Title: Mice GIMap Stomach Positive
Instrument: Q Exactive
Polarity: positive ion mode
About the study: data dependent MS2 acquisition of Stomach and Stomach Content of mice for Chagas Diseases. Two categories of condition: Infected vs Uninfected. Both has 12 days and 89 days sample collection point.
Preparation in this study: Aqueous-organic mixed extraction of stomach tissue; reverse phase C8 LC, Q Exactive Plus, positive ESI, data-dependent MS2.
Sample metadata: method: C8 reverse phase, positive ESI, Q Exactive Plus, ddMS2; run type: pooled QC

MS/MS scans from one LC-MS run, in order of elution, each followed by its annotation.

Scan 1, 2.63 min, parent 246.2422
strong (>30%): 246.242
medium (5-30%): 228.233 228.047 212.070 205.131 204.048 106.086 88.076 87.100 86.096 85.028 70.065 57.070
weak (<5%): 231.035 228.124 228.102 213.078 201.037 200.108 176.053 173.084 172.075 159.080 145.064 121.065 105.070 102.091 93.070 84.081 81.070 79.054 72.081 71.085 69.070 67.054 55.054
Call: The ion is C14H32NO2+. Estimated probability 0.99.
Fragment ions: 246.242 C14H32NO2+ (precursor) | 93.070 C7H9+ (loss of C7H23NO2) | 81.070 C6H9+ (loss of C8H23NO2) | 79.054 C6H7+ (loss of C8H25NO2) | 71.085 C5H11+ (loss of C9H21NO2) | 69.070 C5H9+ (loss of C9H23NO2) | 67.054 C5H7+ (loss of C9H25NO2) | 57.070 C4H9+ (loss of C10H23NO2) | 55.054 C4H7+ (loss of C10H25NO2)

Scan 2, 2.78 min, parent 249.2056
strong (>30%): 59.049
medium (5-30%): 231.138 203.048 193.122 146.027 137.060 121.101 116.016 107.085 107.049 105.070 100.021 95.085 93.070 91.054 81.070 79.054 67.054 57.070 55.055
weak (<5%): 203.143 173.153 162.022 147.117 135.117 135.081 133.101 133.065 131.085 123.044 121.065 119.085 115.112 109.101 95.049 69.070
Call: C13H29O4+; most likely C13H28O4 as [M+H]+. No structure assigned. Class: Organooxygen compounds. Estimated probability 0.94.
Candidates for C13H28O4 [M+H]+, with the chance of each: 2-[2-(2-butoxypropoxy)propoxy]propan-1-ol, CCCCOC(C)COC(C)COC(C)CO: 6% | 3-[3-(3-butoxypropoxy)propoxy]propan-1-ol, CCCCOCCCOCCCOCCCO: 6% | none of these: 88%
Fragment ions: 135.117 C10H15+ (loss of C3H14O4) | 133.101 C10H13+ (loss of C3H16O4) | 121.101 C9H13+ (loss of C4H16O4) | 119.085 C9H11+ (loss of C4H18O4) | 107.085 C8H11+ (loss of C5H18O4) | 105.070 C8H9+ (loss of C5H20O4) | 95.085 C7H11+ (loss of C6H18O4) | 93.070 C7H9+ (loss of C6H20O4) | 91.054 C7H7+ (loss of C6H22O4) | 81.070 C6H9+ (loss of C7H20O4) | 79.054 C6H7+ (loss of C7H22O4) | 67.054 C5H7+ (loss of C8H22O4) | 59.049 C3H7O+ (loss of C10H22O3) | 57.070 C4H9+ (loss of C9H20O4) | 55.055 C4H7+ (loss of C9H22O4)

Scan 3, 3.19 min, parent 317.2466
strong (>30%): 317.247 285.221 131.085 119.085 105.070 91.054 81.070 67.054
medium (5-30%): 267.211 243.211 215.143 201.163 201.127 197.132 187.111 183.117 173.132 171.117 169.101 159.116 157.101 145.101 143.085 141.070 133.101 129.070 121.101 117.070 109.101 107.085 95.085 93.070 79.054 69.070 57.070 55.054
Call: The ion is C21H33O2+. Estimated probability 1.00.
Fragment ions: 317.247 C21H33O2+ (precursor) | 285.221 C20H29O+ (loss of CH4O) | 267.211 C20H27+ (loss of CH6O2) | 243.211 C18H27+ (loss of C3H6O2) | 215.143 C15H19O+ (loss of C6H14O) | 201.163 C15H21+ (loss of C6H12O2) | 201.127 C14H17O+ (loss of C7H16O) | 187.111 C13H15O+ (loss of C8H18O) | 173.132 C13H17+ (loss of C8H16O2) | 171.117 C13H15+ (loss of C8H18O2) | 169.101 C13H13+ (loss of C8H20O2) | 159.116 C12H15+ (loss of C9H18O2) | 157.101 C12H13+ (loss of C9H20O2) | 145.101 C11H13+ (loss of C10H20O2) | 143.085 C11H11+ (loss of C10H22O2) | 141.070 C11H9+ (loss of C10H24O2) | 133.101 C10H13+ (loss of C11H20O2) | 131.085 C10H11+ (loss of C11H22O2) | 129.070 C10H9+ (loss of C11H24O2) | 121.101 C9H13+ (loss of C12H20O2) | 119.085 C9H11+ (loss of C12H22O2) | 117.070 C9H9+ | 109.101 C8H13+ | 107.085 C8H11+ | 105.070 C8H9+ | 95.085 C7H11+ | 93.070 C7H9+ | 91.054 C7H7+ | 81.070 C6H9+ | 79.054 C6H7+ | 69.070 C5H9+ | 67.054 C5H7+ | 57.070 C4H9+ | 55.054 C4H7+
